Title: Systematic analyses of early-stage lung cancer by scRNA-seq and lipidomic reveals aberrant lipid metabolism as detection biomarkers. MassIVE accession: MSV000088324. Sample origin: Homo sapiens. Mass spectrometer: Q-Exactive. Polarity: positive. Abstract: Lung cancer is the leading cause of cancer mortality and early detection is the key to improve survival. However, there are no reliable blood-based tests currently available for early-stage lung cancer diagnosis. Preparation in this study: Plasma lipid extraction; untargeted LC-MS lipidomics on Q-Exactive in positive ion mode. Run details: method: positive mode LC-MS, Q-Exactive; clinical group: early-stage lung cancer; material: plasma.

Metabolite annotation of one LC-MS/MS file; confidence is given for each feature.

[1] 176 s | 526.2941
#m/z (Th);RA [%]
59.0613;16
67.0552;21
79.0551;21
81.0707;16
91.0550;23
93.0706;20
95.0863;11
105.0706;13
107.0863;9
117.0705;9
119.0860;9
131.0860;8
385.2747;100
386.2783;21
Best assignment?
[M+H]+ of LPE 22:6, C27H44NO7P (rule-based lipid annotation).
Annotated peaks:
  m/z 131.0860 C10H11+
  m/z 119.0860 C9H11+
  m/z 117.0705 C9H9+
  m/z 107.0863 C8H11+
  m/z 105.0706 C8H9+
  m/z 95.0863 C7H11+
  m/z 93.0706 C7H9+
  m/z 91.0550 C7H7+
  m/z 81.0707 C6H9+
  m/z 79.0551 C6H7+
  m/z 67.0552 C5H7+

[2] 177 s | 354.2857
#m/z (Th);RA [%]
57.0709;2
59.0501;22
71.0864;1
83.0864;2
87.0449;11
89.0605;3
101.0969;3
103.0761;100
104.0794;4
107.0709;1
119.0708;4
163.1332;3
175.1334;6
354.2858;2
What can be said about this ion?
Likely formula C17H36O6 ([M+NH4]+, ion C17H40NO6+).
Chance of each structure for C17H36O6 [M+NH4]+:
  CCCCOCCOCCOCOCCOCCOCCCC 0.42
  none of these 0.58
Annotated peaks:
  m/z 354.2858 C17H40NO6+ (precursor)
  m/z 175.1334 C9H19O3+
  m/z 103.0761 C5H11O2+
  m/z 87.0449 C4H7O2+
  m/z 59.0501 C3H7O+

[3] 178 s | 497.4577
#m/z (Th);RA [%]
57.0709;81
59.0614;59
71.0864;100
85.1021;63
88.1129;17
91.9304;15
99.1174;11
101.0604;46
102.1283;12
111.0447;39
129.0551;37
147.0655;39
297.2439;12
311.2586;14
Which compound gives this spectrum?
Composition C31H61O4+; not identified further.
Annotated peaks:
  m/z 311.2586 C19H35O3+
  m/z 297.2439 C18H33O3+
  m/z 147.0655 C6H11O4+
  m/z 129.0551 C6H9O3+
  m/z 111.0447 C6H7O2+
  m/z 101.0604 C5H9O2+
  m/z 99.1174 C7H15+
  m/z 85.1021 C6H13+
  m/z 71.0864 C5H11+
  m/z 57.0709 C4H9+

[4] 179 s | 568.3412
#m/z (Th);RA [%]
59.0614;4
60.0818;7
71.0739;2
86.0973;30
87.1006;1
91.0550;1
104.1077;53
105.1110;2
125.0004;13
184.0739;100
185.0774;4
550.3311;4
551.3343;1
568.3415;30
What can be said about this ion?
Fragments are those of a lysophosphatidylcholine. Mass fits LPC 22:6, C30H50NO7P, as [M+H]+.
Annotated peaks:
  m/z 568.3415 C30H51NO7P+ (precursor)
  m/z 184.0739 C5H15NO4P+
  m/z 125.0004 C2H6O4P+
  m/z 104.1077 C5H14NO+
  m/z 86.0973 C5H12N+
  m/z 60.0818 C3H10N+

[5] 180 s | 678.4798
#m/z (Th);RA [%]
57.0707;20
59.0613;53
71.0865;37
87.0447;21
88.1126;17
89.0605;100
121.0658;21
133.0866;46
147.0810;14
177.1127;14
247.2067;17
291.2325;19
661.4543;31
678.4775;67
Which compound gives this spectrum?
Likely formula C35H64O11 ([M+NH4]+, ion C35H68NO11+). Class: Phenol ethers.
Chance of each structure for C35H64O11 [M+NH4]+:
  CCCCCCCCCc1ccc(OCCOCCOCCOCCOCCOCCOCCOCCOCCOCCO)cc1 0.49
  CCCCCCCCCc1ccccc1OCCOCCOCCOCCOCCOCCOCCOCCOCCOCCO 0.09
  CCC(C)CCC(CC)c1ccc(OCCOCCOCCOCCOCCOCCOCCOCCOCCOCCO)cc1 0.06
  CC(C)CCCCCCc1ccc(OCCOCCOCCOCCOCCOCCOCCOCCOCCOCCO)cc1 0.03
  none of these 0.33
Annotated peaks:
  m/z 678.4775 C35H68NO11+ (precursor)
  m/z 661.4543 C35H65O11+ loss of NH3
  m/z 291.2325 C19H31O2+
  m/z 247.2067 C17H27O+
  m/z 177.1127 C8H17O4+
  m/z 147.0810 C10H11O+
  m/z 133.0866 C6H13O3+
  m/z 121.0658 C8H9O+
  m/z 89.0605 C4H9O2+
  m/z 87.0447 C4H7O2+
  m/z 71.0865 C5H11+
  m/z 57.0707 C4H9+
